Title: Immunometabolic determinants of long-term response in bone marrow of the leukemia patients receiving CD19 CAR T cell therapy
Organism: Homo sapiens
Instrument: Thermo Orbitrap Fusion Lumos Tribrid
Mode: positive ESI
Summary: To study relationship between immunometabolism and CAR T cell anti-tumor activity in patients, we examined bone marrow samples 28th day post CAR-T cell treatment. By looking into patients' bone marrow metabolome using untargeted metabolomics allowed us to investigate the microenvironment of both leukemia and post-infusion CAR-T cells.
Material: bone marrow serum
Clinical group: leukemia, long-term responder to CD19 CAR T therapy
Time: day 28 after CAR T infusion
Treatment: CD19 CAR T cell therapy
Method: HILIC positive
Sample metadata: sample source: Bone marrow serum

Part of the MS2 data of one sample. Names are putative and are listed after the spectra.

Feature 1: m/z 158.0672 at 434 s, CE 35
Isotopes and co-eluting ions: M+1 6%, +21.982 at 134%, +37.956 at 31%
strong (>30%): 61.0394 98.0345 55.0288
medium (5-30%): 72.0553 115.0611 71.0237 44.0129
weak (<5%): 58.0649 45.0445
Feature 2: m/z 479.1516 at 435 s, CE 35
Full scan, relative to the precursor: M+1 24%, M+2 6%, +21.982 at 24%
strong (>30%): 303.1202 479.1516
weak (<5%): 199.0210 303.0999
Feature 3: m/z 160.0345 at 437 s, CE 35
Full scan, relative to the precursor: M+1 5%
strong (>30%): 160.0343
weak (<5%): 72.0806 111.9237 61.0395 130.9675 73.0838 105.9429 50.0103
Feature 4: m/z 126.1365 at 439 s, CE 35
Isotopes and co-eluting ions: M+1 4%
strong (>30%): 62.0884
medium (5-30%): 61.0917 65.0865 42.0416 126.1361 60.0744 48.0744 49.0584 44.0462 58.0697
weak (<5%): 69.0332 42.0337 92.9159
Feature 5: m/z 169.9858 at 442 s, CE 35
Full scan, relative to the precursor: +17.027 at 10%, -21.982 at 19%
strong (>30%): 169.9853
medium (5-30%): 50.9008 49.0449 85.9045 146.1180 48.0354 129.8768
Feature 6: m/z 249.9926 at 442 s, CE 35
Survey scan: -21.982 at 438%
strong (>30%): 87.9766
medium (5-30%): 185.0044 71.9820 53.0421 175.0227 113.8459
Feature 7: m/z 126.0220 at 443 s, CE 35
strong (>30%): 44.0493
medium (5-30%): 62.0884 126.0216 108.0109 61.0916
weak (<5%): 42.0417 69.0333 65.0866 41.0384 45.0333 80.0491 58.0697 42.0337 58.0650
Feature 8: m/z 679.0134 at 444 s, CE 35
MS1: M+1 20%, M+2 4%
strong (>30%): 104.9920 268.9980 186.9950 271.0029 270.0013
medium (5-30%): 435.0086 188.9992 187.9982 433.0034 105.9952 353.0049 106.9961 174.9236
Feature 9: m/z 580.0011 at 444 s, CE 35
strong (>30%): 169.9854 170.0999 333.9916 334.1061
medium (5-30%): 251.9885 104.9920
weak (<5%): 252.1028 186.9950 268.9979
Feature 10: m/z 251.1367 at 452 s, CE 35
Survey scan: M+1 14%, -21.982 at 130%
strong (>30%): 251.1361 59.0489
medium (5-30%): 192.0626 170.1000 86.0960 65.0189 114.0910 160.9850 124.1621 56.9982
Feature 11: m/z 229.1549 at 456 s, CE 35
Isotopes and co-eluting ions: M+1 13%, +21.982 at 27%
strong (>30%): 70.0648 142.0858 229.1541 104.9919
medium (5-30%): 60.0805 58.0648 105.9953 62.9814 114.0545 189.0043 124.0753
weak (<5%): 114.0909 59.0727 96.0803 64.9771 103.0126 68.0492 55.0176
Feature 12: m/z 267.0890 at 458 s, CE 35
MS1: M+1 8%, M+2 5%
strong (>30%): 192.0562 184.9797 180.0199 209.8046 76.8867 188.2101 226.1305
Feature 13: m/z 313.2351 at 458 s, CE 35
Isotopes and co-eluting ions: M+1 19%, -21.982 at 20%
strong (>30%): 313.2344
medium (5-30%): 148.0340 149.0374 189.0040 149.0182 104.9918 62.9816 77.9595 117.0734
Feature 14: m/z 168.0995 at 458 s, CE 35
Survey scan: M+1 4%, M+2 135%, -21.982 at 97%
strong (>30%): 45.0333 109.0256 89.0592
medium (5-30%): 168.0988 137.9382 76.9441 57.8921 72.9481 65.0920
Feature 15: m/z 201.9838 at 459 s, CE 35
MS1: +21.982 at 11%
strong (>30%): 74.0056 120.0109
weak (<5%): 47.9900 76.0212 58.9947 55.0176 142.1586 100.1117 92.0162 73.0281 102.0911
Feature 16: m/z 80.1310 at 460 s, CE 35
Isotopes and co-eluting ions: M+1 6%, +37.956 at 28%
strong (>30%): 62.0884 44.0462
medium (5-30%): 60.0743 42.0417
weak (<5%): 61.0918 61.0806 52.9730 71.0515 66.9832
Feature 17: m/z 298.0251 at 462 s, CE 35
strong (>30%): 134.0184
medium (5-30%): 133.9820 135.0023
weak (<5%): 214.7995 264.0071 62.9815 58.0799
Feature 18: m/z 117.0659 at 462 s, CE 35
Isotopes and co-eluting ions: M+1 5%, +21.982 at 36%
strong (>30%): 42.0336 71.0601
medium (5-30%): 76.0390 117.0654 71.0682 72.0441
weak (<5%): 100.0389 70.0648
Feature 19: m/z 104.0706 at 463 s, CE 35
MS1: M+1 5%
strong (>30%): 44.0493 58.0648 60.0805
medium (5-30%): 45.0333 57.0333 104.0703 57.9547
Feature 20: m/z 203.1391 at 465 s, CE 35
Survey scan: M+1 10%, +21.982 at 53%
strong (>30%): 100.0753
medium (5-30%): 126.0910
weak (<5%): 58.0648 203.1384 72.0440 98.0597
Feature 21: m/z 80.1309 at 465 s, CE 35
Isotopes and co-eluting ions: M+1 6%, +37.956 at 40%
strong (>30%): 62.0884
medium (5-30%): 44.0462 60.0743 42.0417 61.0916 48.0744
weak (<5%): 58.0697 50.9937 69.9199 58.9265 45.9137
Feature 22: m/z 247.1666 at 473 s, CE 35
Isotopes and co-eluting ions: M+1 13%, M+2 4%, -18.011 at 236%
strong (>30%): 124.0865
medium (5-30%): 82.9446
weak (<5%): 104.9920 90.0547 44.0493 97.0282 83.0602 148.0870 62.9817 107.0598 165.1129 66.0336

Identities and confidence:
1 (158.0672): Likely formula C4H7N5O2 ([M+H]+, ion C4H8N5O2+). Confidence 0.99.
Assigned peaks: m/z 98.0345 C3H4N3O+ loss of CH4N2O | m/z 71.0237 C2H3N2O+ loss of C2H5N3O | m/z 55.0288 C2H3N2+ | m/z 44.0129 CH2NO+
Candidates for C4H7N5O2 [M+H]+, with the chance of each: NC(=O)NC1N=CNC(=O)N1 (in silico): 0.10 | NC(=O)NC1NC(=O)N=C1N (in silico): 0.04 | O=C1NNC2NC(=O)NC2N1 (in silico): 0.03 | none of these: 0.83
2 (479.1516): Likely formula C21H28O11 ([M+Na]+, ion C21H28NaO11+).
Assigned peaks: m/z 479.1516 C21H28NaO11+ precursor | m/z 303.1202 C15H20NaO5+
3 (160.0345): No confident match or formula.
4 (126.1365): Unknown.
5 (169.9858): Unknown.
6 (249.9926): No annotation.
7 (126.0220): Taurine, NCCS(=O)(=O)O; C2H7NO3S, [M+H]+. No standard was run. Class: Organic sulfonic acids and derivatives.
Assigned peaks: m/z 126.0216 C2H8NO3S+ precursor | m/z 108.0109 C2H6NO2S+ loss of H2O | m/z 44.0493 C2H6N+ loss of H2O3S
Candidates for C2H7NO3S [M+H]+, with the chance of each: Taurine, NCCS(=O)(=O)O: 0.96 | none of these: 0.04
8 (679.0134): Unknown.
9 (580.0011): No annotation.
10 (251.1367): The ion is C11H20N2NaO3+. Another ion of the same compound would help confirm this. Confidence 0.98.
Assigned peaks: m/z 251.1361 C11H20N2NaO3+ precursor | m/z 192.0626 C8H11NNaO3+ loss of C3H9N | m/z 114.0910 C6H12NO+ | m/z 86.0960 C5H12N+ | m/z 59.0489 C3H7O+
11 (229.1549): The ion is C11H21N2O3+. Class: Carboxylic acids and derivatives. Confidence 1.00.
Assigned peaks: m/z 229.1541 C11H21N2O3+ precursor | m/z 142.0858 C7H12NO2+ loss of C4H9NO | m/z 124.0753 C7H10NO+ | m/z 114.0909 C6H12NO+ | m/z 114.0545 C5H8NO2+ | m/z 96.0803 C6H10N+ | m/z 70.0648 C4H8N+ | m/z 60.0805 C3H10N+ | m/z 58.0648 C3H8N+
Candidates for C11H20N2O3 [M]+, with the chance of each: Tmap, CC(C(=O)N1CCCC1C(=O)[O-])[N+](C)(C)C: 0.30 | none of these: 0.70
12 (267.0890): No confident match or formula.
13 (313.2351): Not annotated.
14 (168.0995): The ion is C7H15NNaO2+. Another ion of the same compound would help confirm this.
Assigned peaks: m/z 168.0988 C7H15NNaO2+ precursor | m/z 109.0256 C4H6NaO2+ loss of C3H9N | m/z 45.0333 C2H5O+
15 (201.9838): Tentative: Cysteine-S-sulfate (C3H7NO5S2, [M+H]+), C(=O)(O)C(N)CSS(=O)(=O)O, or a close isomer. (Carboxylic acids and derivatives).
Assigned peaks: m/z 120.0109 C3H6NO2S+ loss of H2O3S | m/z 92.0162 C2H6NOS+ | m/z 74.0056 C2H4NS+ | m/z 73.0281 C3H5O2+ | m/z 55.0176 C3H3O+
16 (80.1310): No annotation.
17 (298.0251): Unknown.
18 (117.0659): Likely formula C4H8N2O2 ([M+H]+, ion C4H9N2O2+). Class: Carboxylic acids and derivatives.
Assigned peaks: m/z 117.0654 C4H9N2O2+ precursor | m/z 100.0389 C4H6NO2+ loss of NH3 | m/z 76.0390 C2H6NO2+ loss of C2H3N | m/z 72.0441 C3H6NO+ loss of CH3NO | m/z 71.0601 C3H7N2+ loss of CH2O2 | m/z 42.0336 C2H4N+ loss of C2H5NO2
Candidates for C4H8N2O2 [M+H]+, with the chance of each: 2-(1-aminoethylideneamino)acetic acid, CC(N)=NCC(=O)O: 0.47 | none of these: 0.53
19 (104.0706): Likely formula C4H9NO2 ([M+H]+, ion C4H10NO2+).
Assigned peaks: m/z 104.0703 C4H10NO2+ precursor | m/z 60.0805 C3H10N+ loss of CO2 | m/z 58.0648 C3H8N+ loss of CH2O2 | m/z 57.0333 C3H5O+ loss of CH5NO | m/z 45.0333 C2H5O+ loss of C2H5NO | m/z 44.0493 C2H6N+ loss of C2H4O2
Candidates, with the chance of each: 3-aminoisobutanoic acid, CC(CN)C(=O)O as [M+H]+: 0.10 | carboxy(trimethyl)azanium, C[N+](C)(C)C(=O)O as [M]+: 0.06 | gamma-Aminobutyric acid, NCCCC(=O)O as [M+H]+: 0.04 | none of these: 0.80
20 (203.1391): Likely formula C9H18N2O3 ([M+H]+, ion C9H19N2O3+). Class: Carboxylic acids and derivatives.
Assigned peaks: m/z 203.1384 C9H19N2O3+ precursor | m/z 126.0910 C7H12NO+ loss of C2H7NO2 | m/z 100.0753 C5H10NO+ | m/z 58.0648 C3H8N+
Candidates for C9H18N2O3 [M+H]+, with the chance of each: N-Acetylisoputreanine, CC(=O)NCCCNCCCC(=O)O: 0.56 | none of these: 0.44
21 (80.1309): Unassigned.
22 (247.1666): The ion is C12H19N6+.
Assigned peaks: m/z 124.0865 C6H10N3+
